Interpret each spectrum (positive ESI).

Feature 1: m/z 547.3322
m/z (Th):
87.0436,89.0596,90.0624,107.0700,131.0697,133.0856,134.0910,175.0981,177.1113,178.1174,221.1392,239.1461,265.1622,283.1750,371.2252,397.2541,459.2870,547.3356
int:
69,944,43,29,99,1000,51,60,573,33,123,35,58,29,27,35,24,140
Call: Composition C24H51O13+; not identified further. (p = 0.99). tR 84 s.
Annotated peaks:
- 87.0436: C4H7O2+
- 89.0596: C4H9O2+
- 131.0697: C6H11O3+
- 133.0856: C6H13O3+
- 177.1113: C8H17O4+
- 221.1392: C10H21O5+
- 547.3356: C24H51O13+ precursor

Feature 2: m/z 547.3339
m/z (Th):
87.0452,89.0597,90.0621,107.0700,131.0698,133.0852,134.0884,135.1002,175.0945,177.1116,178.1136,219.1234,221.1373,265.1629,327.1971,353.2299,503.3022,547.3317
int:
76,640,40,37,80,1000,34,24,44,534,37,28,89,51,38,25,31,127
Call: Composition C24H51O13+; not identified further. Class: Organooxygen compounds. (p = 0.99). tR 85 s.
Annotated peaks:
- 89.0597: C4H9O2+
- 131.0698: C6H11O3+
- 133.0852: C6H13O3+
- 177.1116: C8H17O4+
- 221.1373: C10H21O5+
- 265.1629: C12H25O6+
- 547.3317: C24H51O13+ precursor

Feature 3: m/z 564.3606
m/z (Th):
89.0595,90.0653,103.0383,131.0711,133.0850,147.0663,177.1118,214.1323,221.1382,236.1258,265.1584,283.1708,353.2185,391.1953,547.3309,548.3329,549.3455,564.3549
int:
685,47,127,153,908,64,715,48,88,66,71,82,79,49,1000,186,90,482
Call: [M+NH4]+ of C24H50O13. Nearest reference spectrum dodecaethylene glycol, C(COCCOCCOCCOCCOCCOCCOCCOCCOCCO)OCCOCCO; the fit is partial, so an isomer is as likely. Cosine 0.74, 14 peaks. tR 86 s.
Annotated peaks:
- 89.0595: C4H9O2+
- 133.0850: C6H13O3+
- 177.1118: C8H17O4+
- 221.1382: C10H21O5+
- 547.3309: C24H51O13+ (NH3 lost)
- 564.3549: C24H54NO13+ precursor

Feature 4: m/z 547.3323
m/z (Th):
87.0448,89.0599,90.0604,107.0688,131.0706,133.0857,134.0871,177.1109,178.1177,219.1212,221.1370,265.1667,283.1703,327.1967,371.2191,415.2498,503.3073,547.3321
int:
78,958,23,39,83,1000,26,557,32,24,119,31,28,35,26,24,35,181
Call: Composition C24H51O13+; not identified further. (p = 0.99). tR 86 s.
Annotated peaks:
- 87.0448: C4H7O2+
- 89.0599: C4H9O2+
- 131.0706: C6H11O3+
- 133.0857: C6H13O3+
- 177.1109: C8H17O4+
- 221.1370: C10H21O5+
- 547.3321: C24H51O13+ precursor

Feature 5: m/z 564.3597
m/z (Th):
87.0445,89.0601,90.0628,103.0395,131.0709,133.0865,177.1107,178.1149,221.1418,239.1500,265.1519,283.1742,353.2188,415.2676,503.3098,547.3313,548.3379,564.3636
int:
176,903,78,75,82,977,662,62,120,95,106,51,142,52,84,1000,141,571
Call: C24H50O13, [M+NH4]+: dodecaethylene glycol or an isomer (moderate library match). OCCOCCOCCOCCOCCOCCOCCOCCOCCOCCOCCOCCO. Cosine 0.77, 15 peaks. tR 86 s.
Annotated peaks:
- 87.0445: C4H7O2+
- 89.0601: C4H9O2+
- 131.0709: C6H11O3+
- 133.0865: C6H13O3+
- 221.1418: C13H19NO2+•
- 547.3313: C24H51O13+ (NH3 lost)
- 564.3636: C24H54NO13+ precursor

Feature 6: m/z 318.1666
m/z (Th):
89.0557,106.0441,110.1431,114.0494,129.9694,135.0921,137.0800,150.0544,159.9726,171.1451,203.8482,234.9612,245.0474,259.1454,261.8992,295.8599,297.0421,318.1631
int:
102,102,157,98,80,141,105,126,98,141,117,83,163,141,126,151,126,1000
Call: No confident match or formula. tR 111 s.

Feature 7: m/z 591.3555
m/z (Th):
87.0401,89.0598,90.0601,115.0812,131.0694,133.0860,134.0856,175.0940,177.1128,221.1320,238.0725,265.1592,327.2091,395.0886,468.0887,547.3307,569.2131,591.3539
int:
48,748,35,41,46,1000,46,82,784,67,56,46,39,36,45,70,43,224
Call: Tentative: HO-PEG13-OH (C26H54O14, [M+H]+), OCCOCCOCCOCCOCCOCCOCCOCCOCCOCCOCCOCCOCCO, or a close isomer. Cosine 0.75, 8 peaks. tR 117 s.
Annotated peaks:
- 89.0598: C4H9O2+
- 131.0694: C6H11O3+
- 133.0860: C6H13O3+
- 177.1128: C8H17O4+
- 265.1592: C19H21O+
- 591.3539: C26H55O14+ precursor

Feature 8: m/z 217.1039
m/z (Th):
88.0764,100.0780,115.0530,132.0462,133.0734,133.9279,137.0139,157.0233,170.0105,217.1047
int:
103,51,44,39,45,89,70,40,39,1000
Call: Not annotated. tR 148 s.

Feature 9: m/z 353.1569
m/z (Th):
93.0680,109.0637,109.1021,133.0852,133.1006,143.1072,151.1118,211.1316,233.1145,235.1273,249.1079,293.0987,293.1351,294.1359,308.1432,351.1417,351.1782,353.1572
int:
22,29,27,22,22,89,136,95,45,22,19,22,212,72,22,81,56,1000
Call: Composition C16H26NaO7+; not identified further. (p = 0.91). tR 170 s.
Annotated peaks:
- 109.0637: C7H9O+
- 133.0852: C6H13O3+
- 133.1006: C10H13+
- 143.1072: C8H15O2+
- 151.1118: C10H15O+
- 211.1316: C12H19O3+
- 233.1145: C12H18NaO3+
- 249.1079: C12H18NaO4+
- 293.0987: C13H18NaO6+ (C3H8O lost)
- 293.1351: C14H22NaO5+ (C2H4O2 lost)
- 353.1572: C16H26NaO7+ precursor

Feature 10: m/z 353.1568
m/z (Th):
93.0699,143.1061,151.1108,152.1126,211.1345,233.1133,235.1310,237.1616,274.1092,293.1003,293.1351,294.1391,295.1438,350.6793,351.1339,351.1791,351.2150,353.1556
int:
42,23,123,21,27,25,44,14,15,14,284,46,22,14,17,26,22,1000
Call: Composition C16H26NaO7+; not identified further. (p = 0.95). tR 171 s.
Annotated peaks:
- 93.0699: C7H9+
- 143.1061: C8H15O2+
- 151.1108: C10H15O+
- 233.1133: C12H18NaO3+
- 293.1003: C13H18NaO6+ (C3H8O lost)
- 293.1351: C14H22NaO5+ (C2H4O2 lost)
- 353.1556: C16H26NaO7+ precursor

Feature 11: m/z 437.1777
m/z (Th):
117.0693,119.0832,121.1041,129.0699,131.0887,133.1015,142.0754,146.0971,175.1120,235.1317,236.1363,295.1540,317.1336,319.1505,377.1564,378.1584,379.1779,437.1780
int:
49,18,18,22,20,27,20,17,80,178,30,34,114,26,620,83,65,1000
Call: C20H30NaO9+; most likely C20H30O9 as [M+Na]+. No structure assigned. (p = 0.96). tR 173 s.
Candidates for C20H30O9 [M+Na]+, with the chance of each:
- C=C(CCOC(C)=O)CC1CC(OC(C)=O)C(OC(C)=O)C(CCOC(C)=O)O1, p=11%
- CC(=O)OC(C)CC(CC(CC1CC2CC(CC(=O)O2)O1)OC(C)=O)OC(C)=O (in silico), p=9%
- CC(=O)OC(C)CC(CC(CC1CC(OC(C)=O)C=CO1)OC(C)=O)OC(C)=O (in silico), p=5%
- C=CC(CC(COC(C)=O)OC(C)=O)OC(C=C)CC(COC(C)=O)OC(C)=O, p=4%
- other, p=71%
Annotated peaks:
- 117.0693: C9H9+
- 133.1015: C10H13+
- 175.1120: C12H15O+
- 235.1317: C14H19O3+
- 295.1540: C16H23O5+
- 317.1336: C16H22NaO5+
- 319.1505: C16H24NaO5+
- 377.1564: C18H26NaO7+ (C2H4O2 lost)
- 437.1780: C20H30NaO9+ precursor

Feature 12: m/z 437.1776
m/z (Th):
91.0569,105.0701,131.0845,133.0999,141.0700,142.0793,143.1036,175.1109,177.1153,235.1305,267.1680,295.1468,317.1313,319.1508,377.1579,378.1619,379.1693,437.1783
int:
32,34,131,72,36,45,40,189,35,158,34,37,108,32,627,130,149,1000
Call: C20H30NaO9+; most likely C20H30O9 as [M+Na]+. No structure assigned. (p = 0.94). tR 174 s.
Candidates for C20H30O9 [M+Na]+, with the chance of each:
- C=C(CCOC(C)=O)CC1CC(OC(C)=O)C(OC(C)=O)C(CCOC(C)=O)O1, p=11%
- CC(=O)OC(C)CC(CC(CC1CC2CC(CC(=O)O2)O1)OC(C)=O)OC(C)=O (in silico), p=9%
- CC(=O)OC(C)CC(CC(CC1CC(OC(C)=O)C=CO1)OC(C)=O)OC(C)=O (in silico), p=5%
- C=CC(CC(COC(C)=O)OC(C)=O)OC(C=C)CC(COC(C)=O)OC(C)=O, p=4%
- other, p=71%
Annotated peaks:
- 105.0701: C8H9+
- 131.0845: C10H11+
- 133.0999: C10H13+
- 141.0700: C11H9+
- 175.1109: C12H15O+
- 235.1305: C12H20NaO3+
- 319.1508: C16H24NaO5+
- 437.1783: C20H30NaO9+ precursor

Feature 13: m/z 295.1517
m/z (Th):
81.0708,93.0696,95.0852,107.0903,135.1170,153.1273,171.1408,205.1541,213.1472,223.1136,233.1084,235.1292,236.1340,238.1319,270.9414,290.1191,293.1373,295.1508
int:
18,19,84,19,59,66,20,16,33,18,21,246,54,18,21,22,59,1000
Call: C14H24NaO5+; most likely C14H24O5 as [M+Na]+. No structure assigned. (p = 0.92). tR 177 s.
Candidates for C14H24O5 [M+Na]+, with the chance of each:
- CC(=O)OC1CC(C(C)(C)O)C(OC(C)=O)CC1C, p=32%
- CC(=O)OCC(C)C1OCC(OC(C)=O)C(C)C1C, p=5%
- CCC1(C(C)C)OC(OC(C)=O)C(OC(C)=O)C1C, p=5%
- [(3R,4S)-2-acetyloxy-4,5,5-triethyloxolan-3-yl] acetate, CCC1C(OC(C)=O)C(OC(C)=O)OC1(CC)CC, p=4%
- other, p=54%
Annotated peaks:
- 93.0696: C7H9+
- 95.0852: C7H11+
- 135.1170: C10H15+
- 153.1273: C10H17O+
- 213.1472: C12H21O3+ (C2H3NaO2 lost)
- 235.1292: C12H20NaO3+ (C2H4O2 lost)
- 295.1508: C14H24NaO5+ precursor

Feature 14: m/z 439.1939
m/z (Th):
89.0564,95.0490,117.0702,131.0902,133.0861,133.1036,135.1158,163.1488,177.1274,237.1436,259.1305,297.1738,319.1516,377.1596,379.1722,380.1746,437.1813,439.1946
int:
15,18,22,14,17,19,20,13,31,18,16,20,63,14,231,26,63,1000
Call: C20H32NaO9+; most likely C20H32O9 as [M+Na]+. No structure assigned. (p = 0.94). tR 181 s.
Candidates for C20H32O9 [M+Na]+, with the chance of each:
- CCCCC(OC(C)=O)C(OC(C)=O)C(OC(C)=O)C(CCCC=O)OC(C)=O, p=8%
- CC(=O)OC(C)CC(CC(CC1CC(OC(C)=O)CCO1)OC(C)=O)OC(C)=O, p=7%
- other, p=85%
Annotated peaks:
- 95.0490: C6H7O+
- 117.0702: C9H9+
- 133.0861: C6H13O3+
- 135.1158: C10H15+
- 163.1488: C12H19+
- 177.1274: C12H17O+
- 259.1305: C14H20NaO3+
- 379.1722: C18H28NaO7+ (C2H4O2 lost)
- 439.1946: C20H32NaO9+ precursor

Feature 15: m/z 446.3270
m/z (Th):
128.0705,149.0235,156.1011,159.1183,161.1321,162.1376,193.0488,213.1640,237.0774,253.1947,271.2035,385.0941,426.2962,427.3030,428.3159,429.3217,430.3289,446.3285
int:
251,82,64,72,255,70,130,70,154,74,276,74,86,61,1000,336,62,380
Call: Composition C27H44NO4+; not identified further. (p = 1.00). tR 182 s.
Annotated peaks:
- 128.0705: C6H10NO2+
- 149.0235: C8H5O3+
- 156.1011: C8H14NO2+
- 161.1321: C12H17+
- 193.0488: C10H9O4+
- 213.1640: C16H21+
- 253.1947: C19H25+
- 271.2035: C19H27O+
- 428.3159: C27H42NO3+ (H2O lost)
- 446.3285: C27H44NO4+ precursor

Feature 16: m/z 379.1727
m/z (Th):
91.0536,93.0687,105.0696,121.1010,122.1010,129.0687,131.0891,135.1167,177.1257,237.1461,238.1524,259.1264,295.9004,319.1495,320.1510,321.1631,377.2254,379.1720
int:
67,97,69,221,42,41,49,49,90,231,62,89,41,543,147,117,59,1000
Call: C18H28NaO7+; most likely C18H28O7 as [M+Na]+. No structure assigned. (p = 0.93). tR 184 s.
Annotated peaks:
- 91.0536: C7H7+
- 105.0696: C8H9+
- 121.1010: C9H13+
- 129.0687: C10H9+
- 135.1167: C10H15+
- 177.1257: C10H18NaO+
- 237.1461: C12H22NaO3+
- 319.1495: C16H24NaO5+ (C2H4O2 lost)
- 379.1720: C18H28NaO7+ precursor

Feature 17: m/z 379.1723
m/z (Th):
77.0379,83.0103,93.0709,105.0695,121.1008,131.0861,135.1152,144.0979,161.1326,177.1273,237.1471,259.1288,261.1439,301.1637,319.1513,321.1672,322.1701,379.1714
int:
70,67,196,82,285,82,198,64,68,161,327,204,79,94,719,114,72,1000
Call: C18H28NaO7+; most likely C18H28O7 as [M+Na]+. No structure assigned. (p = 0.93). tR 184 s.
Annotated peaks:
- 77.0379: C6H5+
- 83.0103: C2H4NaO2+
- 105.0695: C8H9+
- 121.1008: C9H13+
- 131.0861: C10H11+
- 161.1326: C12H17+
- 177.1273: C12H17O+
- 259.1288: C14H20NaO3+
- 301.1637: C15H25O6+ (C3H3NaO lost)
- 319.1513: C16H24NaO5+ (C2H4O2 lost)
- 379.1714: C18H28NaO7+ precursor

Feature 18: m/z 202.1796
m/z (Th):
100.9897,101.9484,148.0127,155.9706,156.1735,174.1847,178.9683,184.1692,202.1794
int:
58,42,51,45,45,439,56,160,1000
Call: C11H24NO2+; most likely C11H23NO2 as [M+H]+. No structure assigned. (p = 0.94). tR 185 s.
Candidates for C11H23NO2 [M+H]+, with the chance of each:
- CCCCCCCCN(C=O)CCO (in silico), p=18%
- other, p=82%
Annotated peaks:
- 156.1735: C10H22N+ (CH2O2 lost)
- 174.1847: C10H24NO+ (CO lost)
- 184.1692: C11H22NO+ (H2O lost)
- 202.1794: C11H24NO2+ precursor

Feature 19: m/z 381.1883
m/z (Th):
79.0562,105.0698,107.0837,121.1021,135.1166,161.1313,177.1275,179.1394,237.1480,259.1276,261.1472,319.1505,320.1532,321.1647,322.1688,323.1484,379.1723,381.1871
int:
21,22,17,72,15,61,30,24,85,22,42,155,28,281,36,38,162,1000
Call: C18H30NaO7+; most likely C18H30O7 as [M+Na]+. No structure assigned. (p = 0.98). tR 186 s.
Candidates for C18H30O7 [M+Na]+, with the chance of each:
- 2-[6-(2,4-diacetyloxybutyl)-3-methyloxan-2-yl]ethyl acetate, CC(=O)OCCC(CC1CCC(C)C(CCOC(C)=O)O1)OC(C)=O, p=16%
- other, p=84%
Annotated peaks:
- 105.0698: C8H9+
- 135.1166: C10H15+
- 161.1313: C12H17+
- 177.1275: C12H17O+
- 179.1394: C10H20NaO+
- 237.1480: C14H21O3+
- 319.1505: C16H24NaO5+ (C2H6O2 lost)
- 321.1647: C16H26NaO5+ (C2H4O2 lost)
- 381.1871: C18H30NaO7+ precursor

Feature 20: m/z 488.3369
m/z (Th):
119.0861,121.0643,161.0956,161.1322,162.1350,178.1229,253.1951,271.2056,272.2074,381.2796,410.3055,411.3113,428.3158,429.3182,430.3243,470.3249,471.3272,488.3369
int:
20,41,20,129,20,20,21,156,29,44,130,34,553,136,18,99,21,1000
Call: C29H46NO5+; most likely C29H45NO5 as [M+H]+. No structure assigned. (p = 0.96). tR 194 s.
Annotated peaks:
- 121.0643: C8H9O+
- 161.1322: C12H17+
- 271.2056: C19H27O+
- 381.2796: C26H37O2+
- 410.3055: C27H40NO2+ (C2H6O3 lost)
- 428.3158: C27H42NO3+ (C2H4O2 lost)
- 470.3249: C29H44NO4+ (H2O lost)
- 488.3369: C29H46NO5+ precursor

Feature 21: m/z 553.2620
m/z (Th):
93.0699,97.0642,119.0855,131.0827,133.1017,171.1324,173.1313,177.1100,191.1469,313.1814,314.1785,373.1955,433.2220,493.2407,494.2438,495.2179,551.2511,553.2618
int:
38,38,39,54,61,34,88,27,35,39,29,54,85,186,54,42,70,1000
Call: Composition C26H42NaO11+; not identified further. (p = 0.96). tR 204 s.
Annotated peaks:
- 93.0699: C7H9+
- 97.0642: C6H9O+
- 119.0855: C9H11+
- 133.1017: C10H13+
- 173.1313: C13H17+
- 433.2220: C24H33O7+
- 493.2407: C24H38NaO9+ (C2H4O2 lost)
- 495.2179: C23H36NaO10+ (C3H6O lost)
- 553.2618: C26H42NaO11+ precursor

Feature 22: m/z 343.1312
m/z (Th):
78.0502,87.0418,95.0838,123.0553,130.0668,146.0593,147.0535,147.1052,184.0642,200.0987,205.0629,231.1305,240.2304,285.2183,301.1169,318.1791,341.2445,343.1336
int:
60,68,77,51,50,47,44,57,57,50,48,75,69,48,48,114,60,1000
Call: Unassigned. tR 205 s.

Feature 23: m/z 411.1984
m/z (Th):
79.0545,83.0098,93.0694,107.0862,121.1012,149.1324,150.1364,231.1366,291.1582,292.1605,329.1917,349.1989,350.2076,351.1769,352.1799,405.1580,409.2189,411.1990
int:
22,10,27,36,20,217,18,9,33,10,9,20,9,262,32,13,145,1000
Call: C19H32NaO8+; most likely C19H32O8 as [M+Na]+. No structure assigned. (p = 0.99). tR 209 s.
Annotated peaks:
- 79.0545: C6H7+
- 93.0694: C7H9+
- 107.0862: C8H11+
- 121.1012: C9H13+
- 149.1324: C11H17+
- 291.1582: C17H23O4+
- 349.1989: C18H30NaO5+ (CH2O3 lost)
- 351.1769: C17H28NaO6+ (C2H4O2 lost)
- 411.1990: C19H32NaO8+ precursor

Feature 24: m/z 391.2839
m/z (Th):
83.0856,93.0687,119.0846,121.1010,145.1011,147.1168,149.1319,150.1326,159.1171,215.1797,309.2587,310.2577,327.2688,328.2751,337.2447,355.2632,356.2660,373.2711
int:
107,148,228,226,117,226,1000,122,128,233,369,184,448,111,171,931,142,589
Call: C24H39O4+; most likely C24H38O4 as [M+H]+. No structure assigned. Class: Steroids and steroid derivatives. (p = 0.93). tR 210 s.
Candidates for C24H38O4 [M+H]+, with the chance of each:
- 12-Ketolithocholic acid, CC(CCC(=O)O)C1CCC2C3CCC4CC(O)CCC4(C)C3CC(=O)C12C, p=20%
- 3beta-Hydroxy-11-oxo-5beta-cholan-24-oic Acid, CC(CCC(=O)O)C1CCC2C3CCC4CC(O)CCC4(C)C3C(=O)CC12C, p=6%
- 3a,7k-chenodeoxy-cholic-acid, CC(CCC(=O)O)C1CCC2C3C(=O)CC4CC(O)CCC4(C)C3CCC12C, p=6%
- 7beta-Hydroxy-12-oxo-5beta-cholan-24-oic Acid, CC(CCC(=O)O)C1CCC2C3C(O)CC4CCCCC4(C)C3CC(=O)C12C, p=3%
- other, p=65%
Annotated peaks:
- 83.0856: C6H11+
- 93.0687: C7H9+
- 119.0846: C9H11+
- 121.1010: C9H13+
- 145.1011: C11H13+
- 147.1168: C11H15+
- 149.1319: C11H17+
- 159.1171: C12H15+
- 215.1797: C16H23+
- 309.2587: C23H33+ (CH6O4 lost)
- 327.2688: C23H35O+ (CH2O2 + H2O lost)
- 355.2632: C24H35O2+ (2 H2O lost)
- 373.2711: C24H37O3+ (H2O lost)

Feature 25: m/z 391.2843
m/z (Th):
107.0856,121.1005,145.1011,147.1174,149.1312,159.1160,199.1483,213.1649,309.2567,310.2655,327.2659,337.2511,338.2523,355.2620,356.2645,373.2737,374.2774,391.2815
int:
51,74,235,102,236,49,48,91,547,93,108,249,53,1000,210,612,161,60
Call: Tentative: 12-Ketolithocholic acid (C24H38O4, [M+H]+), CC(CCC(=O)O)C1CCC2C3CCC4CC(O)CCC4(C)C3CC(=O)C12C, or a close isomer. tR 211 s.
Annotated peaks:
- 107.0856: C8H11+
- 121.1005: C9H13+
- 145.1011: C11H13+
- 147.1174: C11H15+
- 149.1312: C11H17+
- 159.1160: C12H15+
- 199.1483: C15H19+
- 309.2567: C23H33+ (CH6O4 lost)
- 327.2659: C23H35O+ (CH2O2 + H2O lost)
- 337.2511: C24H33O+ (3 H2O lost)
- 355.2620: C24H35O2+ (2 H2O lost)
- 373.2737: C24H37O3+ (H2O lost)
- 391.2815: C24H39O4+ precursor

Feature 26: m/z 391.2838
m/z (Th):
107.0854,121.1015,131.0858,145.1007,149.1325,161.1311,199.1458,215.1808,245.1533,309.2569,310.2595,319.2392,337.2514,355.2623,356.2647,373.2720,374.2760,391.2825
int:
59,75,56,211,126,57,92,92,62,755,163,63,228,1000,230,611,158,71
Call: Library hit: 12-Ketolithocholic acid; C24H38O4; [M+H]+; CC(CCC(=O)O)C1CCC2C3CCC4CC(O)CCC4(C)C3CC(=O)C12C. tR 212 s.
Annotated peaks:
- 107.0854: C8H11+
- 121.1015: C9H13+
- 131.0858: C10H11+
- 145.1007: C11H13+
- 149.1325: C11H17+
- 245.1533: C16H21O2+
- 309.2569: C23H33+ (CH6O4 lost)
- 337.2514: C24H33O+ (3 H2O lost)
- 355.2623: C24H35O2+ (2 H2O lost)
- 373.2720: C24H37O3+ (H2O lost)
- 391.2825: C24H39O4+ precursor

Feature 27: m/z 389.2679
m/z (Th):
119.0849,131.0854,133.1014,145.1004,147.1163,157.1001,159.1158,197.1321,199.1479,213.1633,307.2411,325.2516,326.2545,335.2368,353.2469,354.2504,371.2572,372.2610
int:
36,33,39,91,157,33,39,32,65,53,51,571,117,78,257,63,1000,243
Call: Composition C24H37O4+; not identified further. (p = 1.00). tR 214 s.
Annotated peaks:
- 145.1004: C11H13+
- 147.1163: C11H15+
- 199.1479: C15H19+
- 213.1633: C16H21+
- 307.2411: C23H31+ (CH6O4 lost)
- 325.2516: C23H33O+ (CH2O2 + H2O lost)
- 335.2368: C24H31O+ (3 H2O lost)
- 353.2469: C24H33O2+ (2 H2O lost)
- 371.2572: C24H35O3+ (H2O lost)

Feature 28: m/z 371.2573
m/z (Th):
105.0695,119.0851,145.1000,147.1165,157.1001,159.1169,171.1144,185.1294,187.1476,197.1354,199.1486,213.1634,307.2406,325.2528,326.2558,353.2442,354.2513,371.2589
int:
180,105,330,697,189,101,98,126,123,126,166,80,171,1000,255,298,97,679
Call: Composition C24H35O3+; not identified further. (p = 1.00). tR 215 s.
Annotated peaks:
- 105.0695: C8H9+
- 119.0851: C9H11+
- 145.1000: C11H13+
- 147.1165: C11H15+
- 157.1001: C12H13+
- 159.1169: C12H15+
- 187.1476: C14H19+
- 199.1486: C15H19+
- 213.1634: C16H21+
- 307.2406: C23H31+ (CH2O2 + H2O lost)
- 325.2528: C23H33O+ (CH2O2 lost)
- 371.2589: C24H35O3+ precursor

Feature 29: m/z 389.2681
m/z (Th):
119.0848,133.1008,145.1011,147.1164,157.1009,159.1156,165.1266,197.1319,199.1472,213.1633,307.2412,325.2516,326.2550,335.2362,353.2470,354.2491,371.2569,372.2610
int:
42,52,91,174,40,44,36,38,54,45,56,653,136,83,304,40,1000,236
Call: Composition C24H37O4+; not identified further. (p = 1.00). tR 215 s.
Annotated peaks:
- 119.0848: C9H11+
- 133.1008: C10H13+
- 145.1011: C11H13+
- 147.1164: C11H15+
- 157.1009: C12H13+
- 159.1156: C12H15+
- 199.1472: C15H19+
- 213.1633: C16H21+
- 307.2412: C23H31+ (CH6O4 lost)
- 325.2516: C23H33O+ (CH2O2 + H2O lost)
- 335.2362: C24H31O+ (3 H2O lost)
- 353.2470: C24H33O2+ (2 H2O lost)
- 371.2569: C24H35O3+ (H2O lost)

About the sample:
Organism: Homo sapiens
Mass spectrometer: maXis
Preparation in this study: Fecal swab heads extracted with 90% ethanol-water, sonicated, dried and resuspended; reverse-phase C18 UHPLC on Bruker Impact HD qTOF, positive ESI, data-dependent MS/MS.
This injection: material: feces (swab extract); extract: 90% ethanol-water
Study: AMG Veg 500 09222016
Keywords: fecal, American Gut, plant eaters
Accession: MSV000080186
